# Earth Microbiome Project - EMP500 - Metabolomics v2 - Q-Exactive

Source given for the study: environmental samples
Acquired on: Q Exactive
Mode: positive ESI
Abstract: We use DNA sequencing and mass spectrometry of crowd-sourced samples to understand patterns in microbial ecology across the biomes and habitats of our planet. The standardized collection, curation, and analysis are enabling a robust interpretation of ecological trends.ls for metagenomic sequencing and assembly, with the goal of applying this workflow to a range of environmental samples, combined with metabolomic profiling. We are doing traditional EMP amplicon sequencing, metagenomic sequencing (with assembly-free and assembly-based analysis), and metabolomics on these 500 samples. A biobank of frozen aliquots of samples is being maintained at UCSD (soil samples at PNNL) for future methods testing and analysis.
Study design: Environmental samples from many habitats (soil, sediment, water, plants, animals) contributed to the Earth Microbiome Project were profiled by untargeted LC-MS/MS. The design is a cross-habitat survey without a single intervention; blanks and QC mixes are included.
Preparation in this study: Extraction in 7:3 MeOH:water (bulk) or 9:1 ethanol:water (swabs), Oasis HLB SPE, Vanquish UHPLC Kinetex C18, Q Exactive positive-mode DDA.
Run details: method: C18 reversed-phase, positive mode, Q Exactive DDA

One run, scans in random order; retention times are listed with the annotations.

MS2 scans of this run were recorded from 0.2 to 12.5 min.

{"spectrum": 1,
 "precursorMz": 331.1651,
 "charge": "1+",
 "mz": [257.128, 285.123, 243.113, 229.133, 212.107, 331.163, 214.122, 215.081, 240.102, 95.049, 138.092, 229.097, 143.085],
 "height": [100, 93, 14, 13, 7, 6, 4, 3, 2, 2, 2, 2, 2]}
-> Ion C18H23N2O4+, likely [M+H]+ of C18H22N2O4; structure open. Observed at 4.8 min.
Peaks: m/z 212.107 C14H14NO+ (C4H9NO3 lost); m/z 229.133 C14H17N2O+ (C4H6O3 lost); m/z 243.113 C14H15N2O2+ (C4H8O2 lost); m/z 257.128 C15H17N2O2+ (C3H6O2 lost); m/z 285.123 C16H17N2O3+ (C2H6O lost); m/z 331.163 precursor

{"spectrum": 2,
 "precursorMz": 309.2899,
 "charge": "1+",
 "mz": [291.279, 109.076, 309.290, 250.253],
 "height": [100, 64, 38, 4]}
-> Ion formula C19H37N2O+; adduct and structure open. Observed at 6.1 min.
Peaks: m/z 109.076 C6H9N2+; m/z 291.279 C19H35N2+ (H2O lost); m/z 309.290 precursor

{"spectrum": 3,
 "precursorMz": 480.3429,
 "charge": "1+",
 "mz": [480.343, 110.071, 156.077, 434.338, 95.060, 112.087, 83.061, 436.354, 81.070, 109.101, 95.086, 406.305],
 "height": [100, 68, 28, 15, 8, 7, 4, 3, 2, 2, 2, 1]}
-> Ion C26H46N3O5+, likely [M+H]+ of C26H45N3O5; structure open. Observed at 4.8 min.
Peaks: m/z 83.061 C4H7N2+; m/z 95.060 C5H7N2+; m/z 110.071 C5H8N3+; m/z 112.087 C5H10N3+; m/z 156.077 C6H10N3O2+; m/z 434.338 C25H44N3O3+ (CH2O2 lost); m/z 436.354 C25H46N3O3+ (CO2 lost); m/z 480.343 precursor
Possible structures for C26H45N3O5 [M+H]+ (probability): O=C(O)CCCCCCCCCCCCCCCCCCC(=O)NC(Cc1cnc[nH]1)C(=O)O (in silico), p=0.23; something else, p=0.77

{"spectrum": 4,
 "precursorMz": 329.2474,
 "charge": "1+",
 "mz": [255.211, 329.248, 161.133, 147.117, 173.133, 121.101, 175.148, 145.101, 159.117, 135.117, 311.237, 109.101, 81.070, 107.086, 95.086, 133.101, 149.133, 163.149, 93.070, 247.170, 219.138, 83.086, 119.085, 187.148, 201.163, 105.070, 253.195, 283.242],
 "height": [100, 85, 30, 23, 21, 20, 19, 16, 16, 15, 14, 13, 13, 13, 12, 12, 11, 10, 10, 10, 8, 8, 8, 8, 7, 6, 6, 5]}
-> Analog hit: Androsterone | CC12CCC3C(CCC4CC(O)CCC43C)C1CCC2=O | [M+H-H2O]+ | delta +56.0262 | +C3H4O. That gives C22H33O2+. The formula is firmer than the structure. Observed at 5.1 min.
Peaks: m/z 81.070 C6H9+; m/z 83.086 C6H11+; m/z 93.070 C7H9+; m/z 95.086 C7H11+; m/z 105.070 C8H9+; m/z 107.086 C8H11+; m/z 109.101 C8H13+; m/z 119.085 C9H11+; m/z 133.101 C10H13+ (C12H20O2 lost); m/z 145.101 C11H13+ (C11H20O2 lost); m/z 147.117 C11H15+ (C11H18O2 lost); m/z 149.133 C11H17+ (C11H16O2 lost); m/z 159.117 C12H15+ (C10H18O2 lost); m/z 161.133 C12H17+ (C10H16O2 lost); m/z 163.149 C12H19+ (C10H14O2 lost); m/z 173.133 C13H17+ (C9H16O2 lost); m/z 175.148 C13H19+ (C9H14O2 lost); m/z 187.148 C14H19+ (C8H14O2 lost); m/z 219.138 C14H19O2+ (C8H14 lost); m/z 255.211 C19H27+ (C3H6O2 lost); m/z 311.237 C22H31O+ (H2O lost); m/z 329.248 precursor

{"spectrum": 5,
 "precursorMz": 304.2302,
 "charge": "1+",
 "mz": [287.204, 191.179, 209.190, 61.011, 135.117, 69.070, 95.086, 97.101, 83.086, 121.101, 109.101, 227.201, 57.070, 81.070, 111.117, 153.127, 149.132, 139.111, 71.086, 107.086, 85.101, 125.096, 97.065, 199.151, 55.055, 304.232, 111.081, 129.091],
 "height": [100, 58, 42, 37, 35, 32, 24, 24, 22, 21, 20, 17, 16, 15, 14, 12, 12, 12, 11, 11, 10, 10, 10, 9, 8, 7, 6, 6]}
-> Ion formula C16H34NO2S+; adduct and structure open. Observed at 5.5 min.
Peaks: m/z 55.055 C4H7+; m/z 57.070 C4H9+; m/z 61.011 C2H5S+; m/z 69.070 C5H9+; m/z 71.086 C5H11+; m/z 81.070 C6H9+; m/z 83.086 C6H11+; m/z 85.101 C6H13+; m/z 95.086 C7H11+; m/z 97.065 C6H9O+; m/z 97.101 C7H13+; m/z 107.086 C8H11+ (C8H23NO2S lost); m/z 109.101 C8H13+ (C8H21NO2S lost); m/z 111.081 C7H11O+ (C9H23NOS lost); m/z 111.117 C8H15+ (C8H19NO2S lost); m/z 125.096 C8H13O+ (C8H21NOS lost); m/z 129.091 C7H13O2+ (C9H21NS lost); m/z 139.111 C9H15O+ (C7H19NOS lost); m/z 149.132 C11H17+ (C5H17NO2S lost); m/z 153.127 C10H17O+ (C6H17NOS lost); m/z 191.179 C14H23+ (C2H11NO2S lost); m/z 199.151 C12H23S+ (C4H11NO2 lost); m/z 209.190 C14H25O+ (C2H9NOS lost); m/z 227.201 C14H27O2+ (C2H7NS lost); m/z 287.204 C16H31O2S+ (NH3 lost); m/z 304.232 precursor

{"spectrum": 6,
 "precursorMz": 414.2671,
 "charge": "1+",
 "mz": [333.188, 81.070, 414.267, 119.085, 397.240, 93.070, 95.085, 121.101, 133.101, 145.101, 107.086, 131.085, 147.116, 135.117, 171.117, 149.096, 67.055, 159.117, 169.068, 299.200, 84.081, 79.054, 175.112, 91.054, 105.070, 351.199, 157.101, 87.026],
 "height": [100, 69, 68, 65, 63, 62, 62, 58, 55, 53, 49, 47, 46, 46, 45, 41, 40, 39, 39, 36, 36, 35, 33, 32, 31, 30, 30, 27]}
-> Ion formula C22H40NO4S+; adduct and structure open. Observed at 5.4 min.
Peaks: m/z 67.055 C5H7+; m/z 79.054 C6H7+; m/z 81.070 C6H9+; m/z 87.026 C4H7S+; m/z 91.054 C7H7+; m/z 93.070 C7H9+; m/z 95.085 C7H11+; m/z 105.070 C8H9+; m/z 107.086 C8H11+; m/z 119.085 C9H11+; m/z 131.085 C10H11+; m/z 133.101 C10H13+; m/z 145.101 C11H13+; m/z 147.116 C11H15+; m/z 149.096 C10H13O+; m/z 157.101 C12H13+; m/z 159.117 C12H15+; m/z 169.068 C9H13OS+; m/z 171.117 C13H15+; m/z 175.112 C12H15O+; m/z 299.200 C20H27O2+ (C2H13NO2S lost); m/z 333.188 C20H29O2S+ (C2H11NO2 lost); m/z 351.199 C20H31O3S+ (C2H9NO lost); m/z 397.240 C22H37O4S+ (NH3 lost); m/z 414.267 precursor

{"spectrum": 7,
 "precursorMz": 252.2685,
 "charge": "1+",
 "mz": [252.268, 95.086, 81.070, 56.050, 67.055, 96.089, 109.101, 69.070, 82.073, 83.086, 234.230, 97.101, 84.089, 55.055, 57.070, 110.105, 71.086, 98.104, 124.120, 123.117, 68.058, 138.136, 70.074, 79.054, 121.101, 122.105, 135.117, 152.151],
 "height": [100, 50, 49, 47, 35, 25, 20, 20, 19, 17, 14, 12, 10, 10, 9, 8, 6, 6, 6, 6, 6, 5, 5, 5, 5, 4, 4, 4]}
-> Ion formula C17H34N+; adduct and structure open. Observed at 6.0 min.
Peaks: m/z 55.055 C4H7+ (C13H27N lost); m/z 56.050 C3H6N+ (C14H28 lost); m/z 57.070 C4H9+ (C13H25N lost); m/z 67.055 C5H7+ (C12H27N lost); m/z 69.070 C5H9+ (C12H25N lost); m/z 71.086 C5H11+ (C12H23N lost); m/z 79.054 C6H7+ (C11H27N lost); m/z 81.070 C6H9+ (C11H25N lost); m/z 83.086 C6H11+ (C11H23N lost); m/z 95.086 C7H11+ (C10H23N lost); m/z 97.101 C7H13+ (C10H21N lost); m/z 109.101 C8H13+ (C9H21N lost); m/z 123.117 C9H15+ (C8H19N lost); m/z 252.268 precursor

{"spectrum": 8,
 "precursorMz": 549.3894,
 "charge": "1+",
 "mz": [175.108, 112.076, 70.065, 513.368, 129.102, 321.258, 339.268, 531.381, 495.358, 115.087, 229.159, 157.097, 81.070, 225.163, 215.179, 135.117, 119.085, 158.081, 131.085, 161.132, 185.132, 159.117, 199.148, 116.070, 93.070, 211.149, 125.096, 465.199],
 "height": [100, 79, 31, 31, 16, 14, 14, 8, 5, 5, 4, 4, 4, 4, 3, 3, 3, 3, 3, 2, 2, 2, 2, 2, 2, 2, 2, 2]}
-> Ion C31H53N2O6+, likely [M+H]+ of C31H52N2O6; structure open. Class: Steroids and steroid derivatives. Observed at 5.0 min.
Peaks: m/z 70.065 C4H8N+; m/z 112.076 C6H10NO+; m/z 115.087 C5H11N2O+; m/z 129.102 C6H13N2O+; m/z 175.108 C7H15N2O3+; m/z 229.159 C16H21O+; m/z 339.268 C24H35O+; m/z 495.358 C31H47N2O3+ (3 H2O lost); m/z 513.368 C31H49N2O4+ (2 H2O lost)
Possible structures for C31H52N2O6 [M+H]+ (probability): CC(=O)NC(CCCNC(=O)CCC(C)C1CCC2C3CCC4CC(O)CCC4(C)C3CC(O)C12C)C(=O)O, p=0.17; CC(=O)NC(CCCNC(=O)CCC(C)C1CCC2C3C(O)CC4CC(O)CCC4(C)C3CCC12C)C(=O)O, p=0.14; CC(=O)NCCCC(NC(=O)CCC(C)C1CCC2C3CCC4CC(O)CCC4(C)C3CC(O)C12C)C(=O)O (in silico), p=0.11; CC(=O)NC(CCCNC(=O)CCC(C)C1CCC2C3CC(O)C4CC(O)CCC4(C)C3CCC12C)C(=O)O, p=0.09; something else, p=0.49

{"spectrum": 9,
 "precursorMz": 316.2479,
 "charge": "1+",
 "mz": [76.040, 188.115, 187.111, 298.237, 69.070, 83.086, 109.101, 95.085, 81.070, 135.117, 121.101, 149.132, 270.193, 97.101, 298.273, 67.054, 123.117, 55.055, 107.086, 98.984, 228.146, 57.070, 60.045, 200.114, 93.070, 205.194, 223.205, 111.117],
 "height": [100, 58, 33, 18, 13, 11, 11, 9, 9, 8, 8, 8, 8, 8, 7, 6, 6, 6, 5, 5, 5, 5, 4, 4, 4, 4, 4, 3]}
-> Ion formula C17H34NO4+; adduct and structure open. Class: Carboxylic acids and derivatives. Observed at 6.1 min.
Peaks: m/z 55.055 C4H7+; m/z 57.070 C4H9+; m/z 60.045 C2H6NO+; m/z 67.054 C5H7+; m/z 69.070 C5H9+; m/z 76.040 C2H6NO2+; m/z 81.070 C6H9+; m/z 83.086 C6H11+; m/z 93.070 C7H9+; m/z 95.085 C7H11+; m/z 97.101 C7H13+; m/z 107.086 C8H11+; m/z 109.101 C8H13+; m/z 123.117 C9H15+ (C8H19NO4 lost); m/z 149.132 C11H17+ (C6H17NO4 lost); m/z 298.237 C17H32NO3+ (H2O lost)

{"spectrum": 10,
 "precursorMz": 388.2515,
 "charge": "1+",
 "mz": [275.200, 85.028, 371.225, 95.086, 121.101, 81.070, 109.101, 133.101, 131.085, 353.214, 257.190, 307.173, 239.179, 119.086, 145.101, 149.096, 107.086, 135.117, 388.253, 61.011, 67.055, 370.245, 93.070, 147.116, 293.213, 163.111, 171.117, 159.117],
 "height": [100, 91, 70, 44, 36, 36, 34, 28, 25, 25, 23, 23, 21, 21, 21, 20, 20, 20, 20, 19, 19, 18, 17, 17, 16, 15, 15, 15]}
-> Ion formula C20H38NO4S+; adduct and structure open. Another ion of the same compound would help confirm this. Observed at 4.8 min.
Peaks: m/z 61.011 C2H5S+; m/z 67.055 C5H7+; m/z 81.070 C6H9+; m/z 85.028 C4H5O2+; m/z 93.070 C7H9+; m/z 95.086 C7H11+; m/z 107.086 C8H11+; m/z 109.101 C8H13+; m/z 119.086 C9H11+; m/z 131.085 C10H11+; m/z 133.101 C10H13+; m/z 145.101 C11H13+; m/z 147.116 C11H15+; m/z 149.096 C10H13O+; m/z 159.117 C12H15+; m/z 163.111 C11H15O+; m/z 171.117 C13H15+; m/z 239.179 C18H23+ (C2H15NO4S lost); m/z 257.190 C18H25O+ (C2H13NO3S lost); m/z 275.200 C18H27O2+ (C2H11NO2S lost); m/z 293.213 C15H33O3S+ (C5H5NO lost); m/z 307.173 C18H27O2S+ (C2H11NO2 lost); m/z 353.214 C20H33O3S+ (H2O + NH3 lost); m/z 371.225 C20H35O4S+ (NH3 lost); m/z 388.253 precursor

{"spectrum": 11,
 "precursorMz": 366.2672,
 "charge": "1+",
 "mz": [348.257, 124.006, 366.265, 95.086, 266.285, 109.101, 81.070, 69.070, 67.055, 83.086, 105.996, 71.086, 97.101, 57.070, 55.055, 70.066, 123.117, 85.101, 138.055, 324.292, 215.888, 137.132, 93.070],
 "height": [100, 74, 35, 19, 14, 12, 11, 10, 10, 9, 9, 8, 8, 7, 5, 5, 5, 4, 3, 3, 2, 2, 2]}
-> Ion C18H40NO4S+, likely [M+H]+ of C18H39NO4S; structure open. Class: Organic sulfonic acids and derivatives. Observed at 6.1 min.
Peaks: m/z 55.055 C4H7+; m/z 57.070 C4H9+; m/z 67.055 C5H7+; m/z 69.070 C5H9+; m/z 70.066 C4H8N+; m/z 71.086 C5H11+; m/z 81.070 C6H9+; m/z 83.086 C6H11+; m/z 95.086 C7H11+; m/z 97.101 C7H13+; m/z 105.996 C2H4NO2S+; m/z 109.101 C8H13+; m/z 123.117 C9H15+; m/z 124.006 C2H6NO3S+; m/z 266.285 C18H36N+ (H4O4S lost); m/z 348.257 C18H38NO3S+ (H2O lost); m/z 366.265 precursor
Possible structures for C18H39NO4S [M+H]+ (probability): 2-amino-3-hydroxy-octadecane-1-sulfonate, CCCCCCCCCCCCCCCC(O)C(N)CS(=O)(=O)O, p=0.49; something else, p=0.51

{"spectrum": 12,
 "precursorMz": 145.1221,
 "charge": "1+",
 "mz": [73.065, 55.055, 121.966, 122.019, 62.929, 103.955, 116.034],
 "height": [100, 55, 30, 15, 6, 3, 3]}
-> Ion formula C8H17O2+; adduct and structure open. Observed at 6.1 min.
Peaks: m/z 55.055 C4H7+ (C4H10O2 lost); m/z 73.065 C4H9O+ (C4H8O lost)

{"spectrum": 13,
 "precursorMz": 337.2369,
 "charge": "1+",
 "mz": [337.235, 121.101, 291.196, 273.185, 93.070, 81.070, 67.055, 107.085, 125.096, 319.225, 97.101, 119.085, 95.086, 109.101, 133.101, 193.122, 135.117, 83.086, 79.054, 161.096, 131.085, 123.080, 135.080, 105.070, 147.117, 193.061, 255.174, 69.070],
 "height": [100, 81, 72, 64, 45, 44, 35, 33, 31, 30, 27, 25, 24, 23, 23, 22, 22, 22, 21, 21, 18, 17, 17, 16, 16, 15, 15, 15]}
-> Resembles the [M+H-H2O]+ spectrum of FA 18:3;O2 (m/z 293.2111); the precursor differs by +C2H4O. That gives C20H33O4+. The scaffold is a hypothesis. Observed at 6.2 min.
Peaks: m/z 67.055 C5H7+; m/z 69.070 C5H9+; m/z 79.054 C6H7+; m/z 81.070 C6H9+; m/z 83.086 C6H11+; m/z 93.070 C7H9+; m/z 95.086 C7H11+; m/z 97.101 C7H13+; m/z 105.070 C8H9+; m/z 107.085 C8H11+; m/z 109.101 C8H13+; m/z 119.085 C9H11+; m/z 123.080 C8H11O+; m/z 125.096 C8H13O+; m/z 131.085 C10H11+; m/z 133.101 C10H13+; m/z 135.080 C9H11O+; m/z 147.117 C11H15+ (C9H18O4 lost); m/z 161.096 C11H13O+ (C9H20O3 lost); m/z 193.122 C12H17O2+ (C8H16O2 lost); m/z 337.235 precursor

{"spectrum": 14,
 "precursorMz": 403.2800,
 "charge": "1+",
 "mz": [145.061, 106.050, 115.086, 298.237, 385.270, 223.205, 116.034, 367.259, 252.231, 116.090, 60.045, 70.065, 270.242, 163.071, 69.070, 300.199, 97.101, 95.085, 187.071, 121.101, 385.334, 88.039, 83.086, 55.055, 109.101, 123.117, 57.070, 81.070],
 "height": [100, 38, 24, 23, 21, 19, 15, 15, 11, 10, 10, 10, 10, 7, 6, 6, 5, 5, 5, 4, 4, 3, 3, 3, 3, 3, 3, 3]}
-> Ion C20H39N2O6+, likely [M+H]+ of C20H38N2O6; structure open. Class: Carboxylic acids and derivatives. Observed at 5.7 min.
Peaks: m/z 60.045 C2H6NO+; m/z 69.070 C5H9+; m/z 70.065 C4H8N+; m/z 95.085 C7H11+; m/z 97.101 C7H13+; m/z 106.050 C3H8NO3+; m/z 115.086 C5H11N2O+; m/z 116.034 C4H6NO3+; m/z 145.061 C5H9N2O3+; m/z 163.071 C5H11N2O4+; m/z 187.071 C7H11N2O4+; m/z 223.205 C15H27O+ (C5H12N2O5 lost); m/z 252.231 C16H30NO+ (C4H9NO5 lost); m/z 270.242 C16H32NO2+ (C4H7NO4 lost); m/z 298.237 C17H32NO3+ (C3H7NO3 lost); m/z 367.259 C20H35N2O4+ (2 H2O lost); m/z 385.270 C20H37N2O5+ (H2O lost)
Possible structures for C20H38N2O6 [M+H]+ (probability): CCCCCCCCCCCCC(O)CC(=O)NCC(=O)NC(CO)C(=O)O (in silico), p=0.08; CC(C)CCCCCCCCCC(O)CC(=O)NCC(=O)NC(CO)C(=O)O (in silico), p=0.07; something else, p=0.85

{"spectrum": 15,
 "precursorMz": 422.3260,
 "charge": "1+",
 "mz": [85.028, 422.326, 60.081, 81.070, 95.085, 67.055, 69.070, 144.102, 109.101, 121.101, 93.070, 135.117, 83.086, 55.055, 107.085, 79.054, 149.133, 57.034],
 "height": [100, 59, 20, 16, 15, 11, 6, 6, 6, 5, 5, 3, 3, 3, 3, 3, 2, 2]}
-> CAR 18:3, C25H43NO4, [M+H]+; acylcarnitine by its class-specific fragments. Observed at 6.2 min.
Peaks: m/z 60.081 C3H10N+; m/z 67.055 C5H7+; m/z 69.070 C5H9+; m/z 81.070 C6H9+; m/z 85.028 C4H5O2+; m/z 93.070 C7H9+; m/z 95.085 C7H11+; m/z 109.101 C8H13+; m/z 144.102 C7H14NO2+; m/z 422.326 precursor

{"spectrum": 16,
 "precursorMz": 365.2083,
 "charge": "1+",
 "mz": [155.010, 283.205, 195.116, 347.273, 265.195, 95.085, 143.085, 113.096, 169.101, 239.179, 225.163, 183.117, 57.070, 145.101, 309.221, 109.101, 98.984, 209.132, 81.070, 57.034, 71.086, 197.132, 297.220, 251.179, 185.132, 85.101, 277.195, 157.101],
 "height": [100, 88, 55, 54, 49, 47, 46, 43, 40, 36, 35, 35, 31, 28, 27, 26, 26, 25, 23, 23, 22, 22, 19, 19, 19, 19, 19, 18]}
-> Ion formula C22H30NaO3+; adduct and structure open. Another ion of the same compound would help confirm this. Observed at 5.5 min.
Peaks: m/z 57.034 C3H5O+; m/z 57.070 C4H9+; m/z 71.086 C5H11+; m/z 81.070 C6H9+; m/z 85.101 C6H13+; m/z 95.085 C7H11+; m/z 109.101 C8H13+; m/z 113.096 C7H13O+; m/z 143.085 C11H11+; m/z 145.101 C11H13+; m/z 157.101 C12H13+; m/z 169.101 C13H13+ (C9H17NaO3 lost); m/z 183.117 C14H15+ (C8H15NaO3 lost); m/z 185.132 C14H17+ (C8H13NaO3 lost); m/z 195.116 C15H15+ (C7H15NaO3 lost); m/z 197.132 C15H17+ (C7H13NaO3 lost); m/z 209.132 C16H17+ (C6H13NaO3 lost); m/z 225.163 C17H21+ (C5H9NaO3 lost); m/z 239.179 C18H23+ (C4H7NaO3 lost); m/z 251.179 C19H23+ (C3H7NaO3 lost); m/z 265.195 C20H25+ (C2H5NaO3 lost); m/z 277.195 C21H25+ (CH5NaO3 lost); m/z 283.205 C20H27O+ (C2H3NaO2 lost); m/z 297.220 C21H29O+ (CHNaO2 lost)

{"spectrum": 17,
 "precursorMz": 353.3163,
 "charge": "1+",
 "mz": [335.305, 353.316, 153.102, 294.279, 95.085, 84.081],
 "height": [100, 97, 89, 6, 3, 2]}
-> Ion formula C21H41N2O2+; adduct and structure open. Observed at 6.1 min.
Peaks: m/z 153.102 C8H13N2O+; m/z 294.279 C19H36NO+ (C2H5NO lost); m/z 335.305 C21H39N2O+ (H2O lost); m/z 353.316 precursor

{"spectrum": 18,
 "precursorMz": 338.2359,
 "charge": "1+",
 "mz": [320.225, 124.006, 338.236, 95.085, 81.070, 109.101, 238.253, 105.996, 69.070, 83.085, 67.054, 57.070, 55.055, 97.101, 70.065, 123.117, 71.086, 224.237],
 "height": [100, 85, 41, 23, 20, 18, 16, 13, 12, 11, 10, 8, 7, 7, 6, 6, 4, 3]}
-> Ion C16H36NO4S+, likely [M+H]+ of C16H35NO4S; structure open. Observed at 5.5 min.
Peaks: m/z 55.055 C4H7+; m/z 57.070 C4H9+; m/z 67.054 C5H7+; m/z 69.070 C5H9+; m/z 70.065 C4H8N+; m/z 81.070 C6H9+; m/z 83.085 C6H11+; m/z 95.085 C7H11+; m/z 97.101 C7H13+; m/z 105.996 C2H4NO2S+; m/z 109.101 C8H13+; m/z 123.117 C9H15+; m/z 124.006 C2H6NO3S+; m/z 238.253 C16H32N+ (H4O4S lost); m/z 320.225 C16H34NO3S+ (H2O lost); m/z 338.236 precursor
Possible structures for C16H35NO4S [M+H]+ (probability): CCCCCCCCCCCCCC(O)C(N)CS(=O)(=O)O (in silico), p=0.14; CCCCCCCCCCCCC(O)CC(N)CS(=O)(=O)O (in silico), p=0.04; something else, p=0.82
